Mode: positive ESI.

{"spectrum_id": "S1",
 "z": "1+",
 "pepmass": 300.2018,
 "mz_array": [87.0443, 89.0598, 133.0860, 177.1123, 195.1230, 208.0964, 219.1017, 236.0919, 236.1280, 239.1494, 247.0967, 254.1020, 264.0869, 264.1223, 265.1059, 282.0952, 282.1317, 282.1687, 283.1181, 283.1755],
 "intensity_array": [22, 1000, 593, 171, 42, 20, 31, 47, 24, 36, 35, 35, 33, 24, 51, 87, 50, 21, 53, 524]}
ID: [M+NH4]+ of C12H26O7: Hexaethylene glycol, OCCOCCOCCOCCOCCOCCO. Class: Organooxygen compounds. RT 2.7 min.
Ranked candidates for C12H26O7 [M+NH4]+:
Hexaethylene glycol, OCCOCCOCCOCCOCCOCCO: 94%
none of these: 6%
Fragment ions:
89.0598 C4H9O2+ (*CCOCCO)
133.0860 C6H13O3+ (*CCOCCOCCO)
195.1230 C8H19O5+ (*OCCOCCOCCOCCO)
283.1755 C12H27O7+

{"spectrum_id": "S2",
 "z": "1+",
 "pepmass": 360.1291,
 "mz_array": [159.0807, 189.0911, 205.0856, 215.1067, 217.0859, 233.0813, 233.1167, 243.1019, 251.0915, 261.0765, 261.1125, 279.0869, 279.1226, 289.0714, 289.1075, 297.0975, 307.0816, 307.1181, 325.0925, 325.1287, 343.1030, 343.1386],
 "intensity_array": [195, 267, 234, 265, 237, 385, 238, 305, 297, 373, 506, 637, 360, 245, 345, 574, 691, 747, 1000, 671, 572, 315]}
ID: Ion C15H22NO9+, likely [M+NH4]+ of C15H18O9; structure open. RT 2.3 min.
Fragment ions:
159.0807 C11H11O+
189.0911 C12H13O2+
205.0856 C12H13O3+
215.1067 C14H15O2+
217.0859 C13H13O3+
233.0813 C13H13O4+
233.1167 C14H17O3+
251.0915 C13H15O5+
261.0765 C14H13O5+
279.0869 C14H15O6+
289.0714 C15H13O6+
297.0975 C14H17O7+
307.0816 C15H15O7+
325.0925 C15H17O8+
343.1030 C15H19O9+

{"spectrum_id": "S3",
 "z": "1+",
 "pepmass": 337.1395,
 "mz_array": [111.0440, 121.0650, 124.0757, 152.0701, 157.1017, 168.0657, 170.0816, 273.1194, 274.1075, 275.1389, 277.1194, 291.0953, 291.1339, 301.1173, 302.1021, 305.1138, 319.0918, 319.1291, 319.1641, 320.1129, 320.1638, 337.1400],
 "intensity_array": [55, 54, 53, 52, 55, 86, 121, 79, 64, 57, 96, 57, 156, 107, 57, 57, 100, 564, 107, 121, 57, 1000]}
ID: Ion C16H21N2O6+, likely [M+H]+ of C16H20N2O6; structure open. RT 2.5 min.
Fragment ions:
111.0440 C6H7O2+
121.0650 C8H9O+
124.0757 C7H10NO+
152.0701 C8H10NO2+
157.1017 C12H13+
168.0657 C8H10NO3+
170.0816 C8H12NO3+
274.1075 C15H16NO4+
275.1389 C15H19N2O3+
277.1194 C14H17N2O4+
291.1339 C15H19N2O4+
302.1021 C16H16NO5+
305.1138 C15H17N2O5+
319.1291 C16H19N2O5+
320.1129 C16H18NO6+
337.1400 C16H21N2O6+ (precursor)

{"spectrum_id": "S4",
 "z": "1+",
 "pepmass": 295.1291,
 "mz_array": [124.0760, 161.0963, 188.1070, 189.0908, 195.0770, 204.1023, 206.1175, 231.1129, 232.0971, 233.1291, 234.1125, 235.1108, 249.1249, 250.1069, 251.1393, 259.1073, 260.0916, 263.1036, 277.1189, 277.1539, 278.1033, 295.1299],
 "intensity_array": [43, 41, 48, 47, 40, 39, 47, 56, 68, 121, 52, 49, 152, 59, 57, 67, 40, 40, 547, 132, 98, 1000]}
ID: Composition C14H19N2O5+; not identified further. RT 2.3 min.
Fragment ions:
124.0760 C7H10NO+
161.0963 C11H13O+
188.1070 C12H14NO+
189.0908 C12H13O2+
195.0770 C9H11N2O3+
204.1023 C12H14NO2+
206.1175 C12H16NO2+
231.1129 C13H15N2O2+
232.0971 C13H14NO3+
233.1291 C13H17N2O2+
234.1125 C13H16NO3+
250.1069 C13H16NO4+
251.1393 C13H19N2O3+
259.1073 C14H15N2O3+
260.0916 C14H14NO4+
263.1036 C13H15N2O4+
277.1189 C14H17N2O4+
278.1033 C14H16NO5+
295.1299 C14H19N2O5+ (precursor)

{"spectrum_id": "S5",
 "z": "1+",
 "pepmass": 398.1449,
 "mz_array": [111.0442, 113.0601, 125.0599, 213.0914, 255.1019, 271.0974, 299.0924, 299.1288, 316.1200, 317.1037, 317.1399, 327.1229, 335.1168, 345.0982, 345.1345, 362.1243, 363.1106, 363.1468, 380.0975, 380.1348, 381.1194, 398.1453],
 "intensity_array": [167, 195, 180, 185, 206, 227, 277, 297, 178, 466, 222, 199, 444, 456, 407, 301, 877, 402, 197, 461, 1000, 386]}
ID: Composition C18H24NO9+; not identified further. RT 2.4 min.
Fragment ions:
111.0442 C6H7O2+
113.0601 C6H9O2+
125.0599 C7H9O2+
213.0914 C14H13O2+
255.1019 C16H15O3+
271.0974 C16H15O4+
299.0924 C17H15O5+
345.0982 C18H17O7+
362.1243 C18H20NO7+
380.1348 C18H22NO8+
381.1194 C18H21O9+
398.1453 C18H24NO9+ (precursor)

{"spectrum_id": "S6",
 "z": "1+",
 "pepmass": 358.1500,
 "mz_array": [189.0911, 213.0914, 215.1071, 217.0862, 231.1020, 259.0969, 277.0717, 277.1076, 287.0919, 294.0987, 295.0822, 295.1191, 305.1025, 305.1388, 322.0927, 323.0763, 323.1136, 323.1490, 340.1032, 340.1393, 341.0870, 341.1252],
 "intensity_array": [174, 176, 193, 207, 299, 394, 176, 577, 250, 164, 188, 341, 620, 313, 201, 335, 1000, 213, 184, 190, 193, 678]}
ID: Ion C16H24NO8+, likely [M+NH4]+ of C16H20O8; structure open. RT 2.6 min.
Fragment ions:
189.0911 C12H13O2+
213.0914 C14H13O2+
215.1071 C14H15O2+
217.0862 C13H13O3+
231.1020 C14H15O3+
259.0969 C15H15O4+
277.0717 C14H13O6+
277.1076 C15H17O5+
287.0919 C16H15O5+
295.0822 C14H15O7+
305.1025 C16H17O6+
323.1136 C16H19O7+
340.1393 C16H22NO7+

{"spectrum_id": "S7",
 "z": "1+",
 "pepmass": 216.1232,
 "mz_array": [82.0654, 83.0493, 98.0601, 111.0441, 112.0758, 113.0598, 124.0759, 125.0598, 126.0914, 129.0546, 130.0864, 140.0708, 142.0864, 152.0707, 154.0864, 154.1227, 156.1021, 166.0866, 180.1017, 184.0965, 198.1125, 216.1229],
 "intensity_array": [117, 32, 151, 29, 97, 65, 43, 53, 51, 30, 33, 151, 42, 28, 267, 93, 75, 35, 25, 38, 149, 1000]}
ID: Ion C10H18NO4+, likely [M+H]+ of C10H17NO4; structure open. RT 2.2 min.
Fragment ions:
82.0654 C5H8N+
83.0493 C5H7O+
98.0601 C5H8NO+
111.0441 C6H7O2+
112.0758 C6H10NO+
113.0598 C6H9O2+
124.0759 C7H10NO+
125.0598 C7H9O2+
126.0914 C7H12NO+
129.0546 C6H9O3+
130.0864 C6H12NO2+
140.0708 C7H10NO2+
142.0864 C7H12NO2+
152.0707 C8H10NO2+
154.0864 C8H12NO2+
154.1227 C9H16NO+
156.1021 C8H14NO2+
166.0866 C9H12NO2+
180.1017 C10H14NO2+
184.0965 C9H14NO3+
198.1125 C10H16NO3+
216.1229 C10H18NO4+ (precursor)

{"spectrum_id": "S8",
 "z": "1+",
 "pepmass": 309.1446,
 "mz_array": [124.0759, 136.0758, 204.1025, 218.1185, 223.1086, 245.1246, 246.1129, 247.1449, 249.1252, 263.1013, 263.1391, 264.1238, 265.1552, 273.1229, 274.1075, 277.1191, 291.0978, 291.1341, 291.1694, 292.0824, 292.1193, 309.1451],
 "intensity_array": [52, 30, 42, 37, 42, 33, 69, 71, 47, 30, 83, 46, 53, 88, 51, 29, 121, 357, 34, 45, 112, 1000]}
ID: Composition C15H21N2O5+; not identified further. RT 2.6 min.
Fragment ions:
124.0759 C7H10NO+
136.0758 C8H10NO+
204.1025 C12H14NO2+
218.1185 C13H16NO2+
223.1086 C11H15N2O3+
246.1129 C14H16NO3+
247.1449 C14H19N2O2+
263.1391 C14H19N2O3+
264.1238 C14H18NO4+
265.1552 C14H21N2O3+
273.1229 C15H17N2O3+
274.1075 C15H16NO4+
277.1191 C14H17N2O4+
291.1341 C15H19N2O4+
309.1451 C15H21N2O5+ (precursor)

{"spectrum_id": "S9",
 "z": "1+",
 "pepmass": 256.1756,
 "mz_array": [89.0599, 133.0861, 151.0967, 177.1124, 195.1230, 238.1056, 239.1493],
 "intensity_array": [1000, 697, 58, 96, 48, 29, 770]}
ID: [M+NH4]+ of C10H22O6: pentaethylene glycol, OCCOCCOCCOCCOCCO. Class: Organooxygen compounds. RT 2.4 min.
Ranked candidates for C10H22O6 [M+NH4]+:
pentaethylene glycol, OCCOCCOCCOCCOCCO: 91%
none of these: 9%
Fragment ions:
89.0599 C4H9O2+ (*CCOCCO)
133.0861 C6H13O3+ (*CCOCCOCCO)
151.0967 C6H15O4+ (*OCCOCCOCCO)
177.1124 C8H17O4+ (*CCOCCOCCOCCO)
195.1230 C8H19O5+ (*OCCOCCOCCOCCO)
239.1493 C10H23O6+

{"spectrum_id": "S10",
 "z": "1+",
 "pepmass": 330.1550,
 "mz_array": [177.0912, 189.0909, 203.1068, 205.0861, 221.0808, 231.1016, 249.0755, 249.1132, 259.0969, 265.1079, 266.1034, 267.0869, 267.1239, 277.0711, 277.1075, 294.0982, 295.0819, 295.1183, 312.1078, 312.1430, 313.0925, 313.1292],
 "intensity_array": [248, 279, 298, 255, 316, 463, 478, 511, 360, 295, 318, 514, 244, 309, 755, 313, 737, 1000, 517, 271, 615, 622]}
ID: Composition C15H24NO7+; not identified further. RT 2.4 min.
Fragment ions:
177.0912 C11H13O2+
189.0909 C12H13O2+
203.1068 C13H15O2+
205.0861 C12H13O3+
221.0808 C12H13O4+
231.1016 C14H15O3+
249.0755 C13H13O5+
249.1132 C14H17O4+
259.0969 C15H15O4+
265.1079 C14H17O5+
266.1034 C13H16NO5+
267.0869 C13H15O6+
267.1239 C14H19O5+
277.1075 C15H17O5+
295.1183 C15H19O6+
313.1292 C15H21O7+

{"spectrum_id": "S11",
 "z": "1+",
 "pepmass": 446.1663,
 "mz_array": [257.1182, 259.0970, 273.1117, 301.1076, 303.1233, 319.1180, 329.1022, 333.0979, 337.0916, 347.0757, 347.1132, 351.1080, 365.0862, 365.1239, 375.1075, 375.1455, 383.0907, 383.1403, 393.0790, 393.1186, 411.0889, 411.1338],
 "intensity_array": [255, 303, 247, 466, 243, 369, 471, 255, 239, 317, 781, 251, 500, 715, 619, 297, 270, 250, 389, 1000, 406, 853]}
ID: Ion C19H28NO11+, likely [M+NH4]+ of C19H24O11; structure open. RT 2.6 min.
Fragment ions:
257.1182 C16H17O3+
273.1117 C16H17O4+
301.1076 C17H17O5+
303.1233 C17H19O5+
319.1180 C17H19O6+
329.1022 C18H17O6+
333.0979 C17H17O7+
337.0916 C16H17O8+
347.0757 C17H15O8+
347.1132 C18H19O7+
351.1080 C17H19O8+
365.0862 C17H17O9+
365.1239 C18H21O8+
375.1075 C19H19O8+
393.1186 C19H21O9+

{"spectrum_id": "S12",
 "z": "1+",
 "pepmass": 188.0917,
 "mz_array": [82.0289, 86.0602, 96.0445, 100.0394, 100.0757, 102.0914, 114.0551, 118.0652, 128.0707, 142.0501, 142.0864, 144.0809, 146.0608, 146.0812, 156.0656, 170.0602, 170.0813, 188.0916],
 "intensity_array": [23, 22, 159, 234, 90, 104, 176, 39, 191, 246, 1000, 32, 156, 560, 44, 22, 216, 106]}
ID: Composition C8H14NO4+; not identified further. RT 2.6 min.
Fragment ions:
96.0445 C5H6NO+
100.0394 C4H6NO2+
100.0757 C5H10NO+
102.0914 C5H12NO+
114.0551 C5H8NO2+
128.0707 C6H10NO2+
142.0501 C6H8NO3+
142.0864 C7H12NO2+
146.0812 C6H12NO3+
156.0656 C7H10NO3+
170.0813 C8H12NO3+
188.0916 C8H14NO4+ (precursor)

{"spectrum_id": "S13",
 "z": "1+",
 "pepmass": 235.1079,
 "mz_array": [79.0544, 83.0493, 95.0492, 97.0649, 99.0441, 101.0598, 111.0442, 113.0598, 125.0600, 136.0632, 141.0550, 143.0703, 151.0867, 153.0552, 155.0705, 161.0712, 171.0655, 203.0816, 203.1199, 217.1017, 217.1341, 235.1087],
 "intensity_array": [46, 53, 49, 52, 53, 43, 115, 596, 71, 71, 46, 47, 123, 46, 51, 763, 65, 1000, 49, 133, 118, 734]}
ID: Composition C12H15N2O3+; not identified further. RT 2.4 min.
Fragment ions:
79.0544 C6H7+
83.0493 C5H7O+
95.0492 C6H7O+
97.0649 C6H9O+
99.0441 C5H7O2+
101.0598 C5H9O2+
111.0442 C6H7O2+
113.0598 C6H9O2+
125.0600 C7H9O2+
141.0550 C7H9O3+
143.0703 C7H11O3+
151.0867 C8H11N2O+
153.0552 C8H9O3+
155.0705 C8H11O3+
161.0712 C9H9N2O+
203.0816 C11H11N2O2+
235.1087 C12H15N2O3+ (precursor)

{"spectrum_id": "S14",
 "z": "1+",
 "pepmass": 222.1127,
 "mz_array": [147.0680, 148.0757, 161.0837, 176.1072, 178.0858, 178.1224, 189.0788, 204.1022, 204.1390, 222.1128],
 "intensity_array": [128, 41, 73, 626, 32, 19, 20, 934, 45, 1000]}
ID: Composition C12H16NO3+; not identified further. RT 2.5 min.
Fragment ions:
147.0680 C9H9NO+•
148.0757 C9H10NO+
176.1072 C11H14NO+
204.1022 C12H14NO2+
222.1128 C12H16NO3+ (precursor)

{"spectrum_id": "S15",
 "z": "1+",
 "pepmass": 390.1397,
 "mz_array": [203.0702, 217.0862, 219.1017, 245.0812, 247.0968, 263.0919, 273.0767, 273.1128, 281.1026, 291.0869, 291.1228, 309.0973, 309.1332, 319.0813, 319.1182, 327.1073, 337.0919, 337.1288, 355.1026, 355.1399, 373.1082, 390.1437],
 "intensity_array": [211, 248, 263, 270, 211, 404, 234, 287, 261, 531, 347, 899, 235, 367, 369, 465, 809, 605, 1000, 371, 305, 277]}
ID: Ion C16H24NO10+, likely [M+NH4]+ of C16H20O10; structure open. RT 2.6 min.
Fragment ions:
203.0702 C12H11O3+
217.0862 C13H13O3+
219.1017 C13H15O3+
245.0812 C14H13O4+
247.0968 C14H15O4+
263.0919 C14H15O5+
273.0767 C15H13O5+
281.1026 C14H17O6+
291.0869 C15H15O6+
309.0973 C15H17O7+
319.0813 C16H15O7+
327.1073 C15H19O8+
337.0919 C16H17O8+
355.1026 C16H19O9+
390.1437 C16H24NO10+ (precursor)

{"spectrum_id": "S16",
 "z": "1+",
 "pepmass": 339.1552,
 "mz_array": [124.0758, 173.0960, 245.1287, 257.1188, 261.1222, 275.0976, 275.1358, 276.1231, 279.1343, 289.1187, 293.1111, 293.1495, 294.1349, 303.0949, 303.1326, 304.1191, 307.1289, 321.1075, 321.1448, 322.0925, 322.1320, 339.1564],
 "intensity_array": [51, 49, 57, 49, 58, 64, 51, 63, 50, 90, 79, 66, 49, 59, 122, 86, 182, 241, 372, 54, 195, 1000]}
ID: Composition C16H23N2O6+; not identified further. RT 2.6 min.
Ranked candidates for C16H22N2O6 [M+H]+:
Pyriferine b, C=C1CCC(OC)C(=O)C1=C(O)C1(C)NC(=O)CCC(N)C(=O)O1: 14%
none of these: 86%
Fragment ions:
124.0758 C7H10NO+
173.0960 C12H13O+
245.1287 C14H17N2O2+
276.1231 C15H18NO4+
279.1343 C14H19N2O4+
289.1187 C15H17N2O4+
293.1495 C15H21N2O4+
294.1349 C15H20NO5+
304.1191 C16H18NO5+
307.1289 C15H19N2O5+
321.1448 C16H21N2O5+
339.1564 C16H23N2O6+ (precursor)

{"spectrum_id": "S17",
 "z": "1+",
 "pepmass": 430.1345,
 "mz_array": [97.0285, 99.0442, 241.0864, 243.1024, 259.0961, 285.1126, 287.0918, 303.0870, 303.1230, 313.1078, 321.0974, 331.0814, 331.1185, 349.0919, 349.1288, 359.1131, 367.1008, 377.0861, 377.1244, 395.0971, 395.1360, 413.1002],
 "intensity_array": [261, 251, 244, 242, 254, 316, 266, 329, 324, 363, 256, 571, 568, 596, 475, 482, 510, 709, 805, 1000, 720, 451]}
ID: Ion C18H24NO11+, likely [M+NH4]+ of C18H20O11; structure open. RT 2.3 min.
Fragment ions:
97.0285 C5H5O2+
99.0442 C5H7O2+
241.0864 C15H13O3+
243.1024 C15H15O3+
259.0961 C15H15O4+
285.1126 C17H17O4+
287.0918 C16H15O5+
303.0870 C16H15O6+
303.1230 C17H19O5+
321.0974 C16H17O7+
331.0814 C17H15O7+
349.0919 C17H17O8+
377.0861 C18H17O9+
395.0971 C18H19O10+

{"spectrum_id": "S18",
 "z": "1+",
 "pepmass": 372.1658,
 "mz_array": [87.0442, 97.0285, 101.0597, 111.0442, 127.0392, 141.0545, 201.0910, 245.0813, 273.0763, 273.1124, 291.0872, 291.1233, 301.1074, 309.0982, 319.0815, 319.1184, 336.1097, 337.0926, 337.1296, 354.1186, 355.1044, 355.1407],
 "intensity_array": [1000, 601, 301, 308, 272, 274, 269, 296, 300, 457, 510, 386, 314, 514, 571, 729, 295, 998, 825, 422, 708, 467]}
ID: Ion C17H26NO8+, likely [M+NH4]+ of C17H22O8; structure open. RT 2.3 min.
Fragment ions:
87.0442 C4H7O2+
97.0285 C5H5O2+
101.0597 C5H9O2+
111.0442 C6H7O2+
127.0392 C6H7O3+
141.0545 C7H9O3+
201.0910 C13H13O2+
245.0813 C14H13O4+
273.0763 C15H13O5+
273.1124 C16H17O4+
291.0872 C15H15O6+
291.1233 C16H19O5+
301.1074 C17H17O5+
319.1184 C17H19O6+

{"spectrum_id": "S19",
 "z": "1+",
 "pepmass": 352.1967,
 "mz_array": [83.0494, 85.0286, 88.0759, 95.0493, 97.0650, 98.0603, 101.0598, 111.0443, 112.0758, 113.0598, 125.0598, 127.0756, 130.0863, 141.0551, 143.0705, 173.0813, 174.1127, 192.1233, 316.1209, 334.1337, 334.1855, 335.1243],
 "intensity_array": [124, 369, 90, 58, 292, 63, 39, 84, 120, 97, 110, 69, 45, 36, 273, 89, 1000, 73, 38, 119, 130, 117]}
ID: Tentative composition C15H30NO8+. RT 2.3 min.
Fragment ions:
83.0494 C5H7O+
85.0286 C4H5O2+
88.0759 C4H10NO+
95.0493 C6H7O+
97.0650 C6H9O+
98.0603 C5H8NO+
111.0443 C6H7O2+
112.0758 C6H10NO+
113.0598 C6H9O2+
125.0598 C7H9O2+
127.0756 C7H11O2+
130.0863 C6H12NO2+
143.0705 C7H11O3+
173.0813 C8H13O4+
174.1127 C8H16NO3+
192.1233 C8H18NO4+
334.1855 C15H28NO7+

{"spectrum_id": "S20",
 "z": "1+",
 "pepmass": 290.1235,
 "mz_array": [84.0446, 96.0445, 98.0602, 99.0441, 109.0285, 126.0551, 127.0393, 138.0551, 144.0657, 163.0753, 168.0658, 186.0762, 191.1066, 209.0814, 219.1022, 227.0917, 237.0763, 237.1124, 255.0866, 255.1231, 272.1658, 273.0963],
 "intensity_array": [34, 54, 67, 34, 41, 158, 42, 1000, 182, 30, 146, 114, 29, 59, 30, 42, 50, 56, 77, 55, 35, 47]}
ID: Composition C12H20NO7+; not identified further. Class: Organooxygen compounds. RT 2.7 min.
Fragment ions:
96.0445 C5H6NO+
98.0602 C5H8NO+
109.0285 C6H5O2+
126.0551 C6H8NO2+
127.0393 C6H7O3+
138.0551 C7H8NO2+
144.0657 C6H10NO3+
168.0658 C8H10NO3+
186.0762 C8H12NO4+
209.0814 C11H13O4+
227.0917 C11H15O5+
237.0763 C12H13O5+
255.0866 C12H15O6+
273.0963 C12H17O7+

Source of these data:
Source given for the study: environmental samples
Acquired on: Q Exactive
Study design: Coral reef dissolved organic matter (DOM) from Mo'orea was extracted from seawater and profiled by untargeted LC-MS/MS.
Method: Q Exactive LC-MS/MS, PPL extract
Setting: coral reef, Mo'orea
Material: seawater DOM (PPL extract)
Project: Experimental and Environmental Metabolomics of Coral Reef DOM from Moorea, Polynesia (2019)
